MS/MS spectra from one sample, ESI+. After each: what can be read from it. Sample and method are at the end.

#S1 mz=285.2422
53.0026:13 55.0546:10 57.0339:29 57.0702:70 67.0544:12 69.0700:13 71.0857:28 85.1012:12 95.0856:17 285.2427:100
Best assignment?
Composition C17H33O3+; not identified further. Class: Glycerolipids. Observed at 14.2 min.
Fragment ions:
- m/z 53.0026 C3HO+
- m/z 55.0546 C4H7+
- m/z 57.0339 C3H5O+
- m/z 57.0702 C4H9+
- m/z 67.0544 C5H7+
- m/z 69.0700 C5H9+
- m/z 71.0857 C5H11+
- m/z 85.1012 C6H13+
- m/z 95.0856 C7H11+
- m/z 285.2427 C17H33O3+ (precursor)

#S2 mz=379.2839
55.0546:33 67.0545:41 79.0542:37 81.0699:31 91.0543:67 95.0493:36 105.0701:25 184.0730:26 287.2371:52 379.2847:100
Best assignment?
Precursor ion composition C23H39O4+; no structure assigned. Observed at 14.4 min.
Fragment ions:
- m/z 55.0546 C4H7+
- m/z 67.0545 C5H7+
- m/z 79.0542 C6H7+
- m/z 81.0699 C6H9+
- m/z 91.0543 C7H7+
- m/z 95.0493 C6H7O+
- m/z 105.0701 C8H9+
- m/z 184.0730 C9H12O4+•
- m/z 287.2371 C20H31O+ loss of C3H8O3
- m/z 379.2847 C23H39O4+ (precursor)

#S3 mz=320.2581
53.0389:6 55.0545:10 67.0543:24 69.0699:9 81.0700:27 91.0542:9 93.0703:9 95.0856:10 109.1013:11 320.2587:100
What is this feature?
Composition C20H34NO2+; not identified further. Observed at 14.6 min.
Fragment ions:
- m/z 53.0389 C4H5+
- m/z 55.0545 C4H7+
- m/z 67.0543 C5H7+
- m/z 69.0699 C5H9+
- m/z 81.0700 C6H9+
- m/z 91.0542 C7H7+
- m/z 93.0703 C7H9+
- m/z 95.0856 C7H11+
- m/z 109.1013 C8H13+
- m/z 320.2587 C20H34NO2+ (precursor)

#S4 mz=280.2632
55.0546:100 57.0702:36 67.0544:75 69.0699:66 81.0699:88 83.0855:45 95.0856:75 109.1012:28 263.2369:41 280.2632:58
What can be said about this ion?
Composition C18H34NO+; not identified further. Observed at 14.9 min.
Fragment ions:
- m/z 55.0546 C4H7+
- m/z 57.0702 C4H9+
- m/z 67.0544 C5H7+
- m/z 69.0699 C5H9+
- m/z 81.0699 C6H9+
- m/z 83.0855 C6H11+
- m/z 95.0856 C7H11+
- m/z 109.1012 C8H13+
- m/z 263.2369 C18H31O+ loss of NH3
- m/z 280.2632 C18H34NO+ (precursor)

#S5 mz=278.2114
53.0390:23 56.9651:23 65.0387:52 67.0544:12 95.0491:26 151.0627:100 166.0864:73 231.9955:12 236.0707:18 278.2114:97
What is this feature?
[M+H]+ of C17H27NO2: 2-Ethylhexyl 4-(dimethylamino)benzoate, CCCCC(CC)COC(=O)c1ccc(N(C)C)cc1. Observed at 15.0 min.
Chance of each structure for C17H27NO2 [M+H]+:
- 0.90 2-Ethylhexyl 4-(dimethylamino)benzoate, CCCCC(CC)COC(=O)c1ccc(N(C)C)cc1
- 0.10 not listed
Fragment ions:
- m/z 53.0390 C4H5+
- m/z 65.0387 C5H5+
- m/z 67.0544 C5H7+
- m/z 95.0491 C6H7O+
- m/z 151.0627 C8H9NO2+•
- m/z 166.0864 C9H12NO2+ (*OC(=O)c1ccc(N(C)C)cc1)
- m/z 278.2114 C17H28NO2+ (precursor)

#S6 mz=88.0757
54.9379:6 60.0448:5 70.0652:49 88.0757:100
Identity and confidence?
Likely formula C4H9NO ([M+H]+, ion C4H10NO+). Observed at 15.2 min.
Chance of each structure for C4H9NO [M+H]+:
- 0.28 2-(1-Aziridinyl)ethanol, OCCN1CC1
- 0.08 1-aminocyclobutan-1-ol, NC1(O)CCC1
- 0.07 2-(methylamino)prop-2-en-1-ol, C=C(CO)NC
- 0.57 not listed
Fragment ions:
- m/z 60.0448 C2H6NO+ loss of C2H4
- m/z 70.0652 C4H8N+ loss of H2O
- m/z 88.0757 C4H10NO+ (precursor)

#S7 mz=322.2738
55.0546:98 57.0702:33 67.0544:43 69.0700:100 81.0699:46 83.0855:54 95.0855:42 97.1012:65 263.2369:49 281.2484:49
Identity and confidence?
Composition C20H36NO2+; not identified further. Observed at 15.3 min.
Fragment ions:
- m/z 55.0546 C4H7+
- m/z 57.0702 C4H9+
- m/z 67.0544 C5H7+
- m/z 69.0700 C5H9+
- m/z 81.0699 C6H9+
- m/z 83.0855 C6H11+
- m/z 95.0855 C7H11+
- m/z 97.1012 C7H13+
- m/z 263.2369 C18H31O+ loss of C2H5NO
- m/z 281.2484 C18H33O2+ loss of C2H3N

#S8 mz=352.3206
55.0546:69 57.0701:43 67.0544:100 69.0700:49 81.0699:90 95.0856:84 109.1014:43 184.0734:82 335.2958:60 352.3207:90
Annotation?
Level 4: C22H41NO2 | [M+H]+. Observed at 15.3 min.
Fragment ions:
- m/z 55.0546 C4H7+
- m/z 57.0701 C4H9+
- m/z 67.0544 C5H7+
- m/z 69.0700 C5H9+
- m/z 81.0699 C6H9+
- m/z 95.0856 C7H11+
- m/z 109.1014 C8H13+
- m/z 335.2958 C22H39O2+ loss of NH3
- m/z 352.3207 C22H42NO2+ (precursor)

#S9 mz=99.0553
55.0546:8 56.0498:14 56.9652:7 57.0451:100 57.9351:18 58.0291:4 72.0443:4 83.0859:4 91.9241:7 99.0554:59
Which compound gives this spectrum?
Likely formula C4H6N2O ([M+H]+, ion C4H7N2O+). Observed at 15.3 min.
Chance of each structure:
- 0.06 N-cyano-N-methylacetamide, CC(=O)N(C)C#N as [M+H]+
- 0.06 CC(=O)NNC(C)=O as [M+H-H2O]+
- 0.88 not listed
Fragment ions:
- m/z 56.0498 C3H6N+ loss of HNCO
- m/z 57.0451 C2H5N2+ loss of C2H2O
- m/z 58.0291 C2H4NO+ loss of C2H3N
- m/z 72.0443 C3H6NO+ loss of HCN
- m/z 99.0554 C4H7N2O+ (precursor)

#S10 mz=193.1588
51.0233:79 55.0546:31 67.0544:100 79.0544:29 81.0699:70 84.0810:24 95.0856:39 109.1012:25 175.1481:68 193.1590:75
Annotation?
Level 4: C13H21O+. Observed at 15.3 min.
Fragment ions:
- m/z 51.0233 C4H3+
- m/z 55.0546 C4H7+
- m/z 67.0544 C5H7+
- m/z 79.0544 C6H7+
- m/z 81.0699 C6H9+
- m/z 95.0856 C7H11+ loss of C6H10O
- m/z 109.1012 C8H13+ loss of C5H8O
- m/z 175.1481 C13H19+ loss of H2O
- m/z 193.1590 C13H21O+ (precursor)

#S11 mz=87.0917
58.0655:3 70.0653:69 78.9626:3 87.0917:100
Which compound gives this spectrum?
Likely formula C4H10N2 ([M+H]+, ion C4H11N2+). Observed at 15.5 min.
Chance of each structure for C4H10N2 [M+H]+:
- 0.09 3-iminobutan-1-amine, CC(=N)CCN
- 0.06 2-methylprop-1-ene-1,1-diamine, CC(C)=C(N)N
- 0.04 N'-prop-2-enylmethanediamine, C=CCNCN
- 0.81 not listed
Fragment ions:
- m/z 58.0655 C3H8N+ loss of CH3N
- m/z 70.0653 C4H8N+ loss of NH3
- m/z 87.0917 C4H11N2+ (precursor)

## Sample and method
Source: Homo sapiens
MS platform: Q Exactive
Study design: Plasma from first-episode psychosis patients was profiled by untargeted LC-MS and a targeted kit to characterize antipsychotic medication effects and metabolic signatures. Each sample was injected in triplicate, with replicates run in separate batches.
Material: plasma
Clinical group: first episode psychosis
Title: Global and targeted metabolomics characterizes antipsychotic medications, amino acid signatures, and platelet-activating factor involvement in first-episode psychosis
